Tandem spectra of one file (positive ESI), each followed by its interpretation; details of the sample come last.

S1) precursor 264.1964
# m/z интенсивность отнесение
1 107.0484 3
2 133.0649 4 C9H9O+
3 145.0648 1 C10H9O+
4 159.0810 1
5 201.1273 5 C14H17O+ loss of C2H9NO
6 246.1866 31 C16H24NO+ loss of H2O
7 247.1904 6
8 264.1965 100 C16H26NO2+ (precursor)
Which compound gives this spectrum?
Neutral formula C16H25NO2 ([M+H]+); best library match Desvenlafaxine, SMILES C1CCCC(O)(C(CN(C)C)c2ccc(O)cc2)C1. Compound class: Organic oxygen compounds > Organooxygen compounds. Eluted at 128 s.

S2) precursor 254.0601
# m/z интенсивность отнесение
1 80.0494 3 C5H6N+
2 85.1011 2
3 92.0495 10 C6H6N+
4 93.0591 2
5 99.0539 11
6 107.0578 3
7 108.0444 14 C6H6NO+
8 115.0768 2
9 123.0821 4
10 139.0306 7
11 147.0780 9
12 148.0516 3 C7H6N3O+
13 156.0124 38 C6H6NO2S+ loss of C4H6N2O
14 157.0146 12
15 160.0880 8 C9H10N3+ loss of CH2O3S
16 161.0716 3 C9H9N2O+ loss of CH3NO2S
17 161.0944 4
18 166.0443 6 C7H8N3S+ loss of C3H4O3
19 167.0368 3
20 167.0527 5 C9H11OS+ loss of CHN3O2
21 178.0635 3
22 178.9734 3
23 188.0812 5 C10H10N3O+ loss of H2O2S
24 193.0961 3
25 196.1106 3
26 208.0826 2
27 210.9557 3
28 211.9929 4
29 230.9720 2
30 233.0158 3
31 235.1737 3
32 237.1434 3
33 238.1029 25
34 240.8478 4
35 252.1294 4
36 254.0612 100 C10H12N3O3S+ (precursor)
What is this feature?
Likely formula C10H11N3O3S ([M+H]+, ion C10H12N3O3S+). Likely class: Benzene and substituted derivatives. Eluted at 153 s.

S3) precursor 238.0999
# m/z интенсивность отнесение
1 115.0543 1 C9H7+
2 130.0655 3 C9H8N+
3 131.0727 12 C9H9N+•
4 132.0798 2
5 139.0310 12 C8H8Cl+ loss of C5H9NO
6 140.0334 1
7 141.0280 2
8 147.0684 1
9 150.0227 1
10 151.0310 1
11 152.0289 1
12 166.0414 11 C9H9ClN+ loss of C4H8O
13 167.0283 4
14 167.0505 15 C9H10ClN+•
15 168.0522 2
16 169.0496 2
17 179.0611 1
18 182.0365 1 C9H9ClNO+ loss of C4H8
19 184.0530 2 C9H11ClNO+ loss of C4H6
20 185.1211 1
21 220.0902 1 C13H15ClN+ loss of H2O
22 238.0997 100 C13H17ClNO+ (precursor)
Best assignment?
The ion is C13H17ClNO+. Eluted at 142 s.

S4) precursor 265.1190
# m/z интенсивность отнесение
1 84.0440 14 C4H6NO+
2 91.0543 11 C7H7+ benzyl/tropylium
3 101.0696 6
4 105.0325 3
5 129.0650 14
6 130.0502 100 C5H8NO3+ from *C(CCC(N)=O)C(=O)O
7 131.0529 7
8 136.0766 6 C8H10NO+ from *NC(=O)Cc1ccccc1
9 147.0763 19 C5H11N2O3+ from *NC(CCC(N)=O)C(=O)O
10 247.1091 7 C13H15N2O3+ loss of H2O
11 248.0938 12
12 265.1209 30 C13H17N2O4+ (precursor)
What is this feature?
Phenylacetylglutamine, C13H16N2O4, [M+H]+, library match (level 2). SMILES NC(=O)CCC(NC(=O)Cc1ccccc1)C(=O)O. Class: Carboxylic acids and derivatives. Eluted at 106 s.

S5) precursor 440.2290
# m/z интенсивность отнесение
1 79.0527 1
2 100.9685 1
3 131.0470 1
4 133.0644 5 C9H9O+
5 140.1414 1
6 149.0824 1
7 160.0798 2
8 169.0999 1
9 173.1004 1
10 201.1291 6
11 209.1219 1
12 219.0496 1 C8H11O7+
13 246.1809 3
14 247.1893 1
15 264.1957 1 C16H26NO2+
16 266.2004 1
17 285.1191 1
18 285.9525 1
19 286.0686 1
20 289.0439 1
21 308.0778 1
22 311.0127 1
23 328.0071 1
24 329.1849 1
25 331.0420 1
26 357.0741 1
27 378.9243 1
28 397.0746 1
29 417.2023 1
30 418.9648 1
31 422.2195 14 C22H32NO7+ loss of H2O
32 423.2240 5
33 424.2253 1
34 426.6513 1
35 438.1536 1
36 440.2290 100 C22H34NO8+ (precursor)
Identity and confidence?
The ion is C22H34NO8+. Eluted at 99 s.

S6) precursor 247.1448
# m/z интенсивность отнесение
1 118.0647 15 C8H8N+
2 143.0743 3
3 144.0788 11
4 146.0609 22 C9H8NO+
5 170.0595 5 C11H8NO+ loss of C3H11NO
6 188.0717 100 C11H10NO2+ loss of C3H9N
7 189.0760 7
8 247.1451 20 C14H19N2O2+ (precursor)
What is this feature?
The ion is C14H19N2O2+. Eluted at 96 s.

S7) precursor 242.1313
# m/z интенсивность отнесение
1 115.0540 4 C9H7+
2 116.0616 4
3 151.0304 4
4 168.0577 100 C9H11ClN+ loss of C4H10O
5 169.0614 7
6 170.0550 15
7 186.0685 27 C9H13ClNO+ from *NC(C)C(O)c1cccc(Cl)c1
8 188.0648 3
9 242.1319 77 C13H21ClNO+ (precursor)
Identity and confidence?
[M+H]+ of C13H20ClNO: threo-Dihydrobupropion, CC(NC(C)(C)C)C(O)c1cccc(Cl)c1. Likely class: Benzene and substituted derivatives. Eluted at 177 s.
Structure candidates for C13H20ClNO [M+H]+, most likely first: threo-Dihydrobupropion, CC(NC(C)(C)C)C(O)c1cccc(Cl)c1 (0.96); none of these (0.04)

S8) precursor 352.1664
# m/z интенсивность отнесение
1 120.0806 75 C8H10N+ phenylalanine immonium
2 121.0810 4
3 130.0668 2
4 144.0810 4
5 146.0590 8
6 159.0915 3 C10H11N2+ tryptophan immonium
7 170.0625 3
8 188.0715 29 C11H10NO2+ from *C(Cc1c[nH]c2ccccc12)C(=O)O
9 189.0766 4
10 205.0981 56 C11H13N2O2+ from *NC(Cc1c[nH]c2ccccc12)C(=O)O
11 206.1032 5
12 352.1670 100 C20H22N3O3+ (precursor)
Annotation?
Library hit: H-phe-trp-oh; C20H21N3O3; [M+H]+; NC(Cc1ccccc1)C(=O)NC(Cc1c[nH]c2ccccc12)C(=O)O. (Carboxylic acids and derivatives). Eluted at 155 s.

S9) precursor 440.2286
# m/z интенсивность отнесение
1 107.0489 2 C7H7O+
2 121.0632 1
3 133.0641 3 C9H9O+
4 145.0642 1 C10H9O+
5 159.0818 1
6 164.1098 1
7 173.0941 1
8 201.1282 6 C14H17O+
9 202.1311 1
10 246.1835 3
11 264.1999 1
12 340.1366 1
13 422.2184 13 C22H32NO7+ loss of H2O
14 423.2231 4
15 440.2289 100 C22H34NO8+ (precursor)
What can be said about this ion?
Likely formula C22H33NO8 ([M+H]+, ion C22H34NO8+). Likely class: Organooxygen compounds. Eluted at 103 s.
Structure candidates for C22H33NO8 [M+H]+, most likely first: CN(C)CC(c1ccc(OC2OC(C(=O)O)C(O)C(O)C2O)cc1)C1(O)CCCCC1 (0.47); CN(C)CC(c1ccc(O)cc1)C1(OC2OC(C(=O)O)C(O)C(O)C2O)CCCCC1 (in silico) (0.08); none of these (0.45)

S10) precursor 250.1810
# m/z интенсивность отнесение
1 107.0501 4
2 133.0668 8
3 159.0829 3
4 201.1291 8
5 232.1705 66 C15H22NO+ loss of H2O
6 233.1736 10
7 250.1811 100 C15H24NO2+ (precursor)
What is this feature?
Putatively N,O-Didesvenlafaxine (C15H23NO2, [M+H]+): CNCC(c1ccc(O)cc1)C1(O)CCCCC1. Belongs to Organic oxygen compounds > Organooxygen compounds. Eluted at 124 s.

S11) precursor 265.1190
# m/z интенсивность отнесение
1 84.0444 7 C4H6NO+
2 91.0542 7 C7H7+ benzyl/tropylium
3 129.0669 11 C5H9N2O2+
4 130.0505 100 C5H8NO3+ from *C(CCC(N)=O)C(=O)O
5 131.0546 5
6 136.0769 13
7 147.0766 14 C5H11N2O3+ from *NC(CCC(N)=O)C(=O)O
8 219.1141 3
9 247.1057 4
10 248.0943 15
11 265.1199 24 C13H17N2O4+ (precursor)
Best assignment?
Putatively Phenylacetylglutamine (C13H16N2O4, [M+H]+): NC(=O)CCC(NC(=O)Cc1ccccc1)C(=O)O. Belongs to Carboxylic acids and derivatives. Eluted at 105 s.

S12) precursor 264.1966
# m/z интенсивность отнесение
1 121.0654 16 C8H9O+
2 147.0807 13 C10H11O+
3 159.0815 3
4 173.0956 5
5 215.1436 23 C15H19O+ loss of CH7NO
6 216.1457 3
7 246.1866 89 C16H24NO+ loss of H2O
8 247.1885 9
9 264.1967 100 C16H26NO2+ (precursor)
What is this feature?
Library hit: N-Desmethylvenlafaxine; C16H25NO2; [M+H]+; CNCC(c1ccc(OC)cc1)C1(O)CCCCC1. (Phenol ethers). Eluted at 173 s.

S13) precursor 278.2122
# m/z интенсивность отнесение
1 121.0650 10 C8H9O+
2 147.0795 4
3 159.0796 1
4 173.0951 2
5 215.1444 7 C15H19O+ loss of C2H9NO
6 260.2014 40 C17H26NO+ loss of H2O
7 261.2052 7
8 278.2123 100 C17H28NO2+ (precursor)
What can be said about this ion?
[M+H]+, C17H27NO2, OC1(C(CN(C)C)c2ccc(OC)cc2)CCCCC1, Venlafaxine [level 2]. Belongs to Phenol ethers. Eluted at 178 s.

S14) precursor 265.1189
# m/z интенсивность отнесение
1 84.0443 7 C4H6NO+
2 91.0539 9 C7H7+ benzyl/tropylium
3 101.0698 7
4 129.0670 15 C5H9N2O2+
5 130.0501 100 C5H8NO3+ from *C(CCC(N)=O)C(=O)O
6 131.0536 7
7 136.0768 9 C8H10NO+ from *NC(=O)Cc1ccccc1
8 147.0766 11 C5H11N2O3+ from *NC(CCC(N)=O)C(=O)O
9 219.1148 3
10 247.1073 4 C13H15N2O3+ loss of H2O
11 248.1001 7
12 249.0910 3
13 265.1183 41 C13H17N2O4+ (precursor)
Identity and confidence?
C13H16N2O4, seen as [M+H]+. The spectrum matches Phenylacetylglutamine, NC(=O)CCC(NC(=O)Cc1ccccc1)C(=O)O (MSI level 2). (Organic acids and derivatives / Carboxylic acids and derivatives). Eluted at 107 s.

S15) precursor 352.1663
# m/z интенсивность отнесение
1 120.0809 80 C8H10N+ phenylalanine immonium
2 121.0854 3
3 144.0820 4
4 146.0605 8 C9H8NO+
5 147.0936 3
6 159.0914 4 C10H11N2+ tryptophan immonium
7 175.0870 3 C10H11N2O+
8 188.0713 35 C11H10NO2+ from *C(Cc1c[nH]c2ccccc12)C(=O)O
9 189.0733 3
10 205.0979 44 C11H13N2O2+ from *NC(Cc1c[nH]c2ccccc12)C(=O)O
11 206.1018 6
12 306.1655 3
13 352.1670 100 C20H22N3O3+ (precursor)
Best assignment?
[M+H]+ of H-phe-trp-oh (C20H21N3O3); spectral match. NC(Cc1ccccc1)C(=O)NC(Cc1c[nH]c2ccccc12)C(=O)O. (Organic acids and derivatives / Carboxylic acids and derivatives). Eluted at 156 s.

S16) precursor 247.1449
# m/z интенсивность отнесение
1 85.0286 9 C4H5O2+
2 118.0659 12 C8H8N+
3 142.0688 7
4 143.0725 4
5 144.0816 19 C10H10N+
6 146.0607 46 C9H8NO+
7 160.0061 4
8 170.0597 6 C11H8NO+ loss of C3H11NO
9 188.0712 100 C11H10NO2+ loss of C3H9N
10 189.0739 17
11 247.1452 21 C14H19N2O2+ (precursor)
Annotation?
The ion is C14H19N2O2+. Likely class: Carboxylic acids and derivatives. Eluted at 98 s.

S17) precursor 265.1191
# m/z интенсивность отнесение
1 84.0443 10 C4H6NO+
2 91.0547 7 C7H7+ benzyl/tropylium
3 129.0658 17 C5H9N2O2+
4 130.0502 100 C5H8NO3+ from *C(CCC(N)=O)C(=O)O
5 131.0532 7
6 136.0764 10 C8H10NO+ from *NC(=O)Cc1ccccc1
7 147.0763 16 C5H11N2O3+ from *NC(CCC(N)=O)C(=O)O
8 247.1105 5
9 248.0939 10
10 265.1189 27 C13H17N2O4+ (precursor)
What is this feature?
C13H16N2O4, seen as [M+H]+. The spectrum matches Phenylacetylglutamine, NC(=O)CCC(NC(=O)Cc1ccccc1)C(=O)O (MSI level 2). Belongs to Organic acids and derivatives / Carboxylic acids and derivatives. Eluted at 109 s.

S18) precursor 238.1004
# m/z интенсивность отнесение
1 103.0540 1 C8H7+
2 104.0635 2
3 115.0539 2 C9H7+
4 115.0876 1
5 125.0193 2
6 128.0237 1
7 130.0635 3
8 131.0726 9 C9H9N+•
9 132.0853 2
10 139.0310 15 C8H8Cl+ loss of C5H9NO
11 141.0312 2
12 144.0918 3
13 145.0020 1
14 151.0220 1
15 157.0254 2
16 161.9579 1
17 164.0703 2
18 165.0307 1
19 166.0410 8
20 167.0274 3
21 167.0499 14 C9H10ClN+•
22 168.0572 4 C9H11ClN+ loss of C4H6O
23 169.0441 5
24 169.9515 1
25 182.0381 4
26 184.0701 1
27 184.1126 1 C13H14N+ loss of H3ClO
28 192.0989 1
29 193.0040 1
30 193.0582 1
31 196.0705 1
32 197.0084 1
33 203.0565 2
34 215.0014 2
35 215.0354 1
36 238.1009 100 C13H17ClNO+ (precursor)
Best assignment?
The ion is C13H17ClNO+. Eluted at 140 s.
Structure candidates for C13H18ClNO2 [M+H-H2O]+, most likely first: Radafaxine, CC1NC(C)(C)COC1(O)c1cccc(Cl)c1 (0.30); hydroxybupropion, CC(NC(C)(C)CO)C(=O)c1cccc(Cl)c1 (0.26); 2-(4-chlorophenyl)-3,5,5-trimethylmorpholin-2-ol, CC1NC(C)(C)COC1(O)c1ccc(Cl)cc1 (0.03); none of these (0.41)

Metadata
Species: Homo sapiens
Acquired on: maXis 4G
Preparation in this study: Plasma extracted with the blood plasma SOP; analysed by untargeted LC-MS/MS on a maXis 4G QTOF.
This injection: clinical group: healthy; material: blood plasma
Study: Nobel twin study blood plasma
